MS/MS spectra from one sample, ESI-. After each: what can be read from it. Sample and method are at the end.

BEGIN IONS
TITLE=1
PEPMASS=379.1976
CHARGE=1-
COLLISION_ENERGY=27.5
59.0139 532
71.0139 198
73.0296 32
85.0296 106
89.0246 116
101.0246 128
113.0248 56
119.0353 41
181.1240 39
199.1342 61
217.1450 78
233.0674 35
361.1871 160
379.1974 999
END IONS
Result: C17H31O9-; most likely C17H32O9 as [M-H]-. No structure assigned.
Ranked candidates for C17H32O9 [M-H]-: CC(CCCCCCC(O)CC(=O)O)OC1OC(CO)C(O)C(O)C1O (in silico) (0.06); O=C(O)CC(O)CCCCCCCCOC1OC(CO)C(O)C(O)C1O (in silico) (0.04); none of these (0.90)
Assigned peaks: 379.1974 = C17H31O9- (precursor); 361.1871 = C17H29O8- (loss of H2O); 233.0674 = C9H13O7- (loss of C8H18O2); 217.1450 = C11H21O4- (loss of C6H10O5); 199.1342 = C11H19O3- (loss of C6H12O6); 181.1240 = C11H17O2- (loss of C6H14O7); 119.0353 = C4H7O4-; 113.0248 = C5H5O3-; 101.0246 = C4H5O3-; 89.0246 = C3H5O3-; 85.0296 = C4H5O2-; 73.0296 = C3H5O2-; 71.0139 = C3H3O2-; 59.0139 = C2H3O2-

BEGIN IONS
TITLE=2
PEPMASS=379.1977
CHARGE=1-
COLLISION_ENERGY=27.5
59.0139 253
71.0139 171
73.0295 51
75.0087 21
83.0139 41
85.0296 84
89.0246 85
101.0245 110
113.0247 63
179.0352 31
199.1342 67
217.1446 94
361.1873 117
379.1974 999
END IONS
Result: Formula only (level 4): C17H32O9, [M-H]-.
Assigned peaks: 379.1974 = C17H31O9- (precursor); 361.1873 = C17H29O8- (loss of H2O); 217.1446 = C11H21O4- (loss of C6H10O5); 199.1342 = C11H19O3- (loss of C6H12O6); 179.0352 = C9H7O4-; 113.0247 = C5H5O3-; 101.0245 = C4H5O3-; 89.0246 = C3H5O3-; 85.0296 = C4H5O2-; 83.0139 = C4H3O2-; 75.0087 = C2H3O3-; 73.0295 = C3H5O2-; 71.0139 = C3H3O2-; 59.0139 = C2H3O2-

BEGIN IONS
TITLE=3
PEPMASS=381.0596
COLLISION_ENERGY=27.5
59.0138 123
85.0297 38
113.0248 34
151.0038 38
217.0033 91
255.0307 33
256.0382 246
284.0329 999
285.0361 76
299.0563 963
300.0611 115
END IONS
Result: No annotation.

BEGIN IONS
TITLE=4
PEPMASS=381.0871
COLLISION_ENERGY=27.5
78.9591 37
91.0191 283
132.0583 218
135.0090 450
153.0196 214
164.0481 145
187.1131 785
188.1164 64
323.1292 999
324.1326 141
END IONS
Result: No confident match or formula.

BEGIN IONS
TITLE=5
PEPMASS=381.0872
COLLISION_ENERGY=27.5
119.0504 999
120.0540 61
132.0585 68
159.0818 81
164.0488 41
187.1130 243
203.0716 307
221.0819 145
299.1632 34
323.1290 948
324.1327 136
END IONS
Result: Unknown.

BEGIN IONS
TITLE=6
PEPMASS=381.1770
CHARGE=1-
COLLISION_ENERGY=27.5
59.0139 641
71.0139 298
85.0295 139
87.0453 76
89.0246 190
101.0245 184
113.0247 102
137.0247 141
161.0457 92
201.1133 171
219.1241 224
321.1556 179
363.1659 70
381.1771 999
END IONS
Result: The ion is C16H29O10-.
Assigned peaks: 381.1771 = C16H29O10- (precursor); 363.1659 = C16H27O9- (loss of H2O); 321.1556 = C14H25O8- (loss of C2H4O2); 219.1241 = C10H19O5- (loss of C6H10O5); 201.1133 = C10H17O4- (loss of C6H12O6); 161.0457 = C6H9O5-; 137.0247 = C7H5O3-; 113.0247 = C5H5O3-; 101.0245 = C4H5O3-; 89.0246 = C3H5O3-; 87.0453 = C4H7O2-; 85.0295 = C4H5O2-; 71.0139 = C3H3O2-; 59.0139 = C2H3O2-

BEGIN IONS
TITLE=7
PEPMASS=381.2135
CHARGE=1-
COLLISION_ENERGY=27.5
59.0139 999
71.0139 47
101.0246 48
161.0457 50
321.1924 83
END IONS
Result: Ion formula probably C17H33O9-.
Assigned peaks: 321.1924 = C15H29O7- (loss of C2H4O2); 161.0457 = C6H9O5-; 101.0246 = C4H5O3-; 71.0139 = C3H3O2-; 59.0139 = C2H3O2-

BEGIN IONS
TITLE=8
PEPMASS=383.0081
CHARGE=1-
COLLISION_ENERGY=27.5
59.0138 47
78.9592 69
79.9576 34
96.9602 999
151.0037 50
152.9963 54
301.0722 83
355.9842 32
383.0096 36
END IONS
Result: The ion is C15H11O10S-.
Assigned peaks: 383.0096 = C15H11O10S- (precursor); 96.9602 = HO4S-; 59.0138 = C2H3O2-

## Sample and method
Study organism: Rhynchosia volubilis
MS platform: Q Exactive
Title: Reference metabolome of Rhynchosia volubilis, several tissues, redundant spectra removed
